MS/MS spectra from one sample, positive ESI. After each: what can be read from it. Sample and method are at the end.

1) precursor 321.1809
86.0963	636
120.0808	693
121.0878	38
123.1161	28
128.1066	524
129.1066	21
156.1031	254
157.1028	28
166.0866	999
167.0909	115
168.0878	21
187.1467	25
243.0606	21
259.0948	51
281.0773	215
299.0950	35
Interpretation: C17H25N2O4+; most likely C17H24N2O4 as [M+H]+. No structure assigned. Class: Carboxylic acids and derivatives. Confidence 0.97. RT 3.4 min.
Assigned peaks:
- 86.0963 = C5H12N+
- 120.0808 = C8H10N+
- 128.1066 = C7H14NO+
- 166.0866 = C9H12NO2+
Possible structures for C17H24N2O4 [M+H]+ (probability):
- CC(=O)NC(CC(C)C)C(=O)NC(Cc1ccccc1)C(=O)O (0.20)
- CCC(C)C(NC(C)=O)C(=O)NC(Cc1ccccc1)C(=O)O (in silico) (0.16)
- none of these (0.64)

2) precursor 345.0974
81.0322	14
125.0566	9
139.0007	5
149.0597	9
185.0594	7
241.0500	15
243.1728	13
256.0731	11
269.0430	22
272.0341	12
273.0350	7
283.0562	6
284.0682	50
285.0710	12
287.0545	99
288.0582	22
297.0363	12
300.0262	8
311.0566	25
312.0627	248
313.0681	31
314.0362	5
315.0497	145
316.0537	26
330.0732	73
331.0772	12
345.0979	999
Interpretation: The ion is C18H17O7+. Class: Flavonoids. Confidence 1.00. RT 3.5 min.
Assigned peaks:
- 241.0500 = C14H9O4+
- 284.0682 = C16H12O5+•
- 287.0545 = C15H11O6+
- 312.0627 = C17H12O6+•
- 315.0497 = C16H11O7+
- 330.0732 = C17H14O7+•
- 345.0979 = C18H17O7+ precursor

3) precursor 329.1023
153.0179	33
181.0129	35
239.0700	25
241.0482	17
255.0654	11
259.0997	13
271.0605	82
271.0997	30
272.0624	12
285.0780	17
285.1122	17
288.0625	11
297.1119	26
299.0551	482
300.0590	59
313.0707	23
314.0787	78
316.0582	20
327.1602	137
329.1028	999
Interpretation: C18H17O6+; most likely C18H16O6 as [M+H]+. No structure assigned. Class: Flavonoids. Confidence 0.99. RT 3.8 min.
Assigned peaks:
- 153.0179 = C7H5O4+
- 181.0129 = C8H5O5+
- 239.0700 = C15H11O3+
- 271.0605 = C15H11O5+
- 299.0551 = C16H11O6+
- 313.0707 = C17H13O6+
- 314.0787 = C17H14O6+•
- 329.1028 = C18H17O6+ precursor
Possible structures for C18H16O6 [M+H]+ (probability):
- COc1cc(OC)c2c(=O)cc(-c3ccc(O)cc3)oc2c1OC (in silico) (0.08)
- 4'-Hydroxy-5,6,7-trimethoxyflavone, COc1cc2oc(-c3ccc(O)cc3)cc(=O)c2c(OC)c1OC (0.04)
- none of these (0.88)

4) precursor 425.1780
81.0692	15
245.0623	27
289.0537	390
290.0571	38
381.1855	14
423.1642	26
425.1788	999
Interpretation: C19H30NaO9+; most likely C19H30O9 as [M+Na]+. No structure assigned. Confidence 0.99. RT 3.8 min.
Assigned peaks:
- 245.0623 = C8H14NaO7+
- 289.0537 = C9H14NaO9+
- 425.1788 = C19H30NaO9+ precursor
Possible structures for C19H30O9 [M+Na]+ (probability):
- C=CC(C)(CCC=C(C)C)OC1OC(COC(=O)CC(=O)O)C(O)C(O)C1O (0.23)
- CC(C)=CCCC(C)=CCOC1OC(COC(=O)CC(=O)O)C(O)C(O)C1O (0.08)
- none of these (0.69)

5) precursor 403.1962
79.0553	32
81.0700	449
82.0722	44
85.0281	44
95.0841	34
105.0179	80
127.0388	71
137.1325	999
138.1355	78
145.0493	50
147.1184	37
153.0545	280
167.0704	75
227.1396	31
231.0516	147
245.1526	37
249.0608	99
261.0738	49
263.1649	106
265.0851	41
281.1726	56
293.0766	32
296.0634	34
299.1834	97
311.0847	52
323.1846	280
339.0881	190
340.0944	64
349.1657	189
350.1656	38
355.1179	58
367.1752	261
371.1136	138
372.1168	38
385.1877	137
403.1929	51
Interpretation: C19H31O9+; most likely C19H30O9 as [M+H]+. No structure assigned. Confidence 0.78. RT 3.8 min.
Assigned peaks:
- 81.0700 = C6H9+
- 85.0281 = C4H5O2+
- 105.0179 = C3H5O4+
- 127.0388 = C6H7O3+
- 137.1325 = C10H17+
- 145.0493 = C6H9O4+
- 153.0545 = C8H9O3+
- 167.0704 = C9H11O3+
- 249.0608 = C9H13O8+
- 263.1649 = C16H23O3+
- 323.1846 = C18H27O5+
- 349.1657 = C19H25O6+
- 367.1752 = C19H27O7+
- 403.1929 = C19H31O9+ precursor
Possible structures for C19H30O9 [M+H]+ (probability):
- C=CC(C)(CCC=C(C)C)OC1OC(COC(=O)CC(=O)O)C(O)C(O)C1O (0.31)
- CC(C)=CCCC(C)=CCOC1OC(COC(=O)CC(=O)O)C(O)C(O)C1O (0.06)
- none of these (0.63)

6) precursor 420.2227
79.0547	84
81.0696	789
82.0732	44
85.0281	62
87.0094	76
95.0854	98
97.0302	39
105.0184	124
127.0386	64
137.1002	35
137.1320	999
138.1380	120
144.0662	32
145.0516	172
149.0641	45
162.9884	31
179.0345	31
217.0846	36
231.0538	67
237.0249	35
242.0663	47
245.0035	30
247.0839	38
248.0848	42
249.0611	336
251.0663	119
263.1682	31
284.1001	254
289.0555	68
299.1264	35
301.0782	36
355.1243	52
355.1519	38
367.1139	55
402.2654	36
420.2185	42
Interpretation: C19H34NO9+; most likely C19H30O9 as [M+NH4]+. No structure assigned. Confidence 0.92. RT 3.8 min.
Assigned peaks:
- 79.0547 = C6H7+
- 81.0696 = C6H9+
- 85.0281 = C4H5O2+
- 95.0854 = C7H11+
- 105.0184 = C3H5O4+
- 127.0386 = C6H7O3+
- 137.1320 = C10H17+
- 249.0611 = C9H13O8+
- 420.2185 = C19H34NO9+ precursor
Possible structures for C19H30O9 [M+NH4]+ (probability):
- C=CC(C)(CCC=C(C)C)OC1OC(COC(=O)CC(=O)O)C(O)C(O)C1O (0.44)
- CC(C)=CCCC(C)=CCOC1OC(COC(=O)CC(=O)O)C(O)C(O)C1O (0.33)
- none of these (0.23)

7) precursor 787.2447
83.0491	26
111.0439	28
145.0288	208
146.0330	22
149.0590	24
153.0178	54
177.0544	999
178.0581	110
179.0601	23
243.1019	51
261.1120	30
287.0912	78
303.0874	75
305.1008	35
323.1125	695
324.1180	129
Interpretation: The ion is C38H43O18+. Class: Flavonoids. Confidence 0.98. RT 4.1 min.
Assigned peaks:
- 145.0288 = C9H5O2+
- 153.0178 = C7H5O4+
- 177.0544 = C10H9O3+
- 243.1019 = C15H15O3+
- 287.0912 = C16H15O5+
- 303.0874 = C16H15O6+
- 323.1125 = C16H19O7+

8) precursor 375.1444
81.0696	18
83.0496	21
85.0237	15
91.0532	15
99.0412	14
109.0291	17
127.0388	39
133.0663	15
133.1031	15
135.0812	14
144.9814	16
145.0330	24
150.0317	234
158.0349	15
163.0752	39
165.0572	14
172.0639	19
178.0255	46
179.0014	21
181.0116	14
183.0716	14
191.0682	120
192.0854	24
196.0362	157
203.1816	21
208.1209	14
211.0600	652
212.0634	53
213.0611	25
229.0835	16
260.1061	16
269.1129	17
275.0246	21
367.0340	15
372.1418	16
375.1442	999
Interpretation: C20H23O7+; most likely C20H22O7 as [M+H]+. No structure assigned. Confidence 0.95. RT 4.2 min.
Assigned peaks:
- 127.0388 = C6H7O3+
- 150.0317 = C8H6O3+•
- 163.0752 = C10H11O2+
- 196.0362 = C9H8O5+•
- 211.0600 = C10H11O5+
- 375.1442 = C20H23O7+ precursor

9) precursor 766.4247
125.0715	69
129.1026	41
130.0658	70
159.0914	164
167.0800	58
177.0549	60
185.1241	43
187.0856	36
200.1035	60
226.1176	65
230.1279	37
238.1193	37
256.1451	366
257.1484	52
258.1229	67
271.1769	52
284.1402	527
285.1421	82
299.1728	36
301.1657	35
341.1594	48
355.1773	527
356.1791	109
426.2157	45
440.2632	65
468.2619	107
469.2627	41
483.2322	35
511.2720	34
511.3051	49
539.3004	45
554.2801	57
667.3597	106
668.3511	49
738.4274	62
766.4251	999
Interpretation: C38H56N9O8+; most likely C38H55N9O8 as [M+H]+. No structure assigned. Class: Carboxylic acids and derivatives. Confidence 0.95. RT 4.3 min.
Assigned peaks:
- 125.0715 = C6H9N2O+
- 129.1026 = C6H13N2O+
- 130.0658 = C9H8N+
- 159.0914 = C10H11N2+
- 167.0800 = C6H9N5O+•
- 177.0549 = C10H9O3+
- 200.1035 = C8H14N3O3+
- 226.1176 = C8H14N6O2+•
- 230.1279 = C13H16N3O+
- 238.1193 = C11H16N3O3+
- 256.1451 = C15H18N3O+
- 258.1229 = C14H16N3O2+
- 271.1769 = C12H23N4O3+
- 284.1402 = C16H18N3O2+
- 299.1728 = C14H19N8+
- 301.1657 = C16H21N4O2+
- 341.1594 = C17H25O7+
- 355.1773 = C19H23N4O3+
- 426.2157 = C23H24N9+
- 554.2801 = C23H38N8O8+•
- 668.3511 = C32H46N9O7+
- 738.4274 = C37H56N9O7+
- 766.4251 = C38H56N9O8+ precursor

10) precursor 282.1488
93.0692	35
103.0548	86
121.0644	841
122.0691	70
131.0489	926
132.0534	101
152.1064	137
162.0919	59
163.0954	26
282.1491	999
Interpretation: C18H20NO2+; most likely C18H19NO2 as [M+H]+. No structure assigned. Class: Cinnamic acids and derivatives. Confidence 0.99. RT 4.5 min.
Assigned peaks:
- 103.0548 = C8H7+
- 121.0644 = C8H9O+
- 131.0489 = C9H7O+
- 152.1064 = C9H14NO+
- 162.0919 = C10H12NO+
- 282.1491 = C18H20NO2+ precursor
Possible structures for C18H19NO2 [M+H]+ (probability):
- CN(CCc1ccc(O)cc1)C(=O)C=Cc1ccccc1 (in silico) (0.20)
- none of these (0.80)

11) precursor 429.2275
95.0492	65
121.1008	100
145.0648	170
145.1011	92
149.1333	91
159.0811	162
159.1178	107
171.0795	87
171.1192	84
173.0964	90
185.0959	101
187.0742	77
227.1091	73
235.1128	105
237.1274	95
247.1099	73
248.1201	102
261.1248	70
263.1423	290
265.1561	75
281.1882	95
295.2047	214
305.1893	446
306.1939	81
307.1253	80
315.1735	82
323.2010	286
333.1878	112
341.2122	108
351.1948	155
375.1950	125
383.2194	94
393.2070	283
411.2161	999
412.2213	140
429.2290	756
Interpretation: The ion is C25H33O6+. Confidence 0.99. RT 4.6 min.
Assigned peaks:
- 95.0492 = C6H7O+
- 121.1008 = C9H13+
- 145.0648 = C10H9O+
- 145.1011 = C11H13+
- 149.1333 = C11H17+
- 159.0811 = C11H11O+
- 159.1178 = C12H15+
- 173.0964 = C12H13O+
- 185.0959 = C13H13O+
- 237.1274 = C17H17O+
- 248.1201 = C18H16O+•
- 263.1423 = C19H19O+
- 295.2047 = C21H27O+
- 305.1893 = C22H25O+
- 315.1735 = C23H23O+
- 323.2010 = C22H27O2+
- 341.2122 = C22H29O3+
- 351.1948 = C23H27O3+
- 375.1950 = C25H27O3+
- 393.2070 = C25H29O4+
- 411.2161 = C25H31O5+
- 429.2290 = C25H33O6+ precursor

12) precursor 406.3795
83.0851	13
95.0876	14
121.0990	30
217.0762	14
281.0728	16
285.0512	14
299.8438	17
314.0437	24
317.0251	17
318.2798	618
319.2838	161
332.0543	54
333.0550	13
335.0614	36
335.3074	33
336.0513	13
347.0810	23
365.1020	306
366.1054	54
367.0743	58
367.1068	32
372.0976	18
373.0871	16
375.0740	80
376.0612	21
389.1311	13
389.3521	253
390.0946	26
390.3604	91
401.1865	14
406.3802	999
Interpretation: [M+H]+ of FA 18:3 amide of spermidine, C25H47N3O. Confidence 0.92. RT 4.9 min.
Assigned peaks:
- 318.2798 = C21H36NO+
- 389.3521 = C25H45N2O+
- 390.3604 = C25H46N2O+•
- 406.3802 = C25H48N3O+ precursor

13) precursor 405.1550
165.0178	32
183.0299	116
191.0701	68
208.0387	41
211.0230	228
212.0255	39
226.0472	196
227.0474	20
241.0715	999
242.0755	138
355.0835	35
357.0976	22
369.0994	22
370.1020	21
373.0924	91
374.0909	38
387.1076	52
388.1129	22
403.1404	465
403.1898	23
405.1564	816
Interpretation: C21H25O8+; most likely C21H24O8 as [M+H]+. No structure assigned. Confidence 0.97. RT 5.1 min.
Assigned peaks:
- 191.0701 = C11H11O3+
- 211.0230 = C9H7O6+
- 226.0472 = C10H10O6+•
- 241.0715 = C11H13O6+
- 405.1564 = C21H25O8+ precursor
Possible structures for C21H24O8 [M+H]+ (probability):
- Citromitin, COc1ccc(C2CC(=O)c3c(OC)c(OC)c(OC)c(OC)c3O2)cc1OC (0.41)
- COc1c(C)cc(C2CC(=O)c3c(OC)c(OC)c(OC)c(OC)c3O2)cc1O (0.05)
- COc1ccc(C=CC(=O)c2c(O)c(OC)c(OC)c(OC)c2OC)cc1OC (0.05)
- none of these (0.49)

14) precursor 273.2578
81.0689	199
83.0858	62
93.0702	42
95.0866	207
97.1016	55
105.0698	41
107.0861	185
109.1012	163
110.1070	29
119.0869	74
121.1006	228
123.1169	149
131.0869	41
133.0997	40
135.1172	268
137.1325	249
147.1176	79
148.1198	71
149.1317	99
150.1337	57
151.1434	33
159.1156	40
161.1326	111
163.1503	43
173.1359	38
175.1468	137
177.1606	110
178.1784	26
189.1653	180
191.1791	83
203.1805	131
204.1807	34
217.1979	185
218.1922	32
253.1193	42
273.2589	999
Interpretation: The ion is C20H33+. Confidence 1.00. RT 5.2 min.
Assigned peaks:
- 83.0858 = C6H11+
- 93.0702 = C7H9+
- 97.1016 = C7H13+
- 105.0698 = C8H9+
- 107.0861 = C8H11+
- 109.1012 = C8H13+
- 121.1006 = C9H13+
- 123.1169 = C9H15+
- 135.1172 = C10H15+
- 137.1325 = C10H17+
- 147.1176 = C11H15+
- 149.1317 = C11H17+
- 161.1326 = C12H17+
- 191.1791 = C14H23+
- 273.2589 = C20H33+ precursor

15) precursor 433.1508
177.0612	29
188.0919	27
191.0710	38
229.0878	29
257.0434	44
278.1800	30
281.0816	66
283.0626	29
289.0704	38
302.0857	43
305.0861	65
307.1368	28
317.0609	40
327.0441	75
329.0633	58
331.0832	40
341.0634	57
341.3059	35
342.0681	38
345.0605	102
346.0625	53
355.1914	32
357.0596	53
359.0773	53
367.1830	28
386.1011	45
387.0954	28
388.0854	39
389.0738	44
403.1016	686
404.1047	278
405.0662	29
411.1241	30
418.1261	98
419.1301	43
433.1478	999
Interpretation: The ion is C22H25O9+. Class: Flavonoids. Confidence 0.97. RT 5.5 min.
Assigned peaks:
- 191.0710 = C11H11O3+
- 281.0816 = C17H13O4+
- 289.0704 = C15H13O6+
- 305.0861 = C12H17O9+
- 345.0605 = C17H13O8+
- 359.0773 = C18H15O8+
- 403.1016 = C20H19O9+
- 418.1261 = C21H22O9+•
- 433.1478 = C22H25O9+ precursor

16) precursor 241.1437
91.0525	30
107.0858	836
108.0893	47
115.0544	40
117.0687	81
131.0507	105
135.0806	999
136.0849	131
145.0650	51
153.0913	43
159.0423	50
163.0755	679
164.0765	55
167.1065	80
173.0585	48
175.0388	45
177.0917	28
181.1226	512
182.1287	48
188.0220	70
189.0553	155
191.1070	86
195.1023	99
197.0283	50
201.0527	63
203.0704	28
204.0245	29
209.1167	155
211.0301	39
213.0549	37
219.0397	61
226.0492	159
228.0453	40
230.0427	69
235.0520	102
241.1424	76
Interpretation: C13H21O4+; most likely C13H20O4 as [M+H]+. No structure assigned. Confidence 0.94. RT 5.6 min.
Assigned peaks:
- 107.0858 = C8H11+
- 115.0544 = C9H7+
- 135.0806 = C9H11O+
- 145.0650 = C10H9O+
- 153.0913 = C9H13O2+
- 163.0755 = C10H11O2+
- 167.1065 = C10H15O2+
- 181.1226 = C11H17O2+
- 191.1070 = C12H15O2+
- 195.1023 = C11H15O3+
- 209.1167 = C12H17O3+
- 241.1424 = C13H21O4+ precursor

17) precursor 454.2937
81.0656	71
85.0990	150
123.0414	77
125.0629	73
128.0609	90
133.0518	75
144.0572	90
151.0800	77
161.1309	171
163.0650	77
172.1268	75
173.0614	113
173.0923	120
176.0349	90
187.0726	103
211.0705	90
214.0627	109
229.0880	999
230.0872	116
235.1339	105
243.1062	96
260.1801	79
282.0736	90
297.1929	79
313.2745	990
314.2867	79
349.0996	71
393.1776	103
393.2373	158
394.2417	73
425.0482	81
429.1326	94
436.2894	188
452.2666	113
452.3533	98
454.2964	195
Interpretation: [M+H]+ of LPE 16:0, C21H44NO7P (rule-based lipid annotation). The spectrum gives chain length, not branching or attachment site. RT 7.1 min.
Assigned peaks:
- 187.0726 = C5H16O5P+
- 214.0627 = C9H13NO3P+
- 235.1339 = C14H19O3+
- 313.2745 = C19H37O3+
- 454.2964 = C21H45NO7P+ precursor

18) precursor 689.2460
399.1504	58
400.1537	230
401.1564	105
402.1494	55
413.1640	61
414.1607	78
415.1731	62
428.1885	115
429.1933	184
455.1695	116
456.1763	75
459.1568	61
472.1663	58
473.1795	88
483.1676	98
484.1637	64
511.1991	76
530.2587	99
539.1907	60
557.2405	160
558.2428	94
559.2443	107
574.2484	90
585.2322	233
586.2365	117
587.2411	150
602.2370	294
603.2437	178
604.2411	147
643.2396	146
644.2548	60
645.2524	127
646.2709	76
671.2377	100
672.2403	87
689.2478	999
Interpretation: Formula C34H31F3N8O5 ([M+H]+), rings plus double bonds: 22. No structure assigned. RT 7.8 min.
Assigned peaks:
- 574.2484 = C31H32F2N6O3+•
- 587.2411 = C31H32FN6O5+
- 602.2370 = C33H31F3N5O3+
- 603.2437 = C31H30F3N8O2+
- 643.2396 = C33H30F3N8O3+
- 645.2524 = C33H32F3N8O3+
- 672.2403 = C34H31F3N8O4+•
- 689.2478 = C34H32F3N8O5+ precursor

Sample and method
Species: Citrus sinensis
Mass spectrometer: maXis 4G
Preparation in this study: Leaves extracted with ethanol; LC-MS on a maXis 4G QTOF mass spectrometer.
Extract: ethanol
Material: leaf
Method: maXis 4G LC-MS
Project: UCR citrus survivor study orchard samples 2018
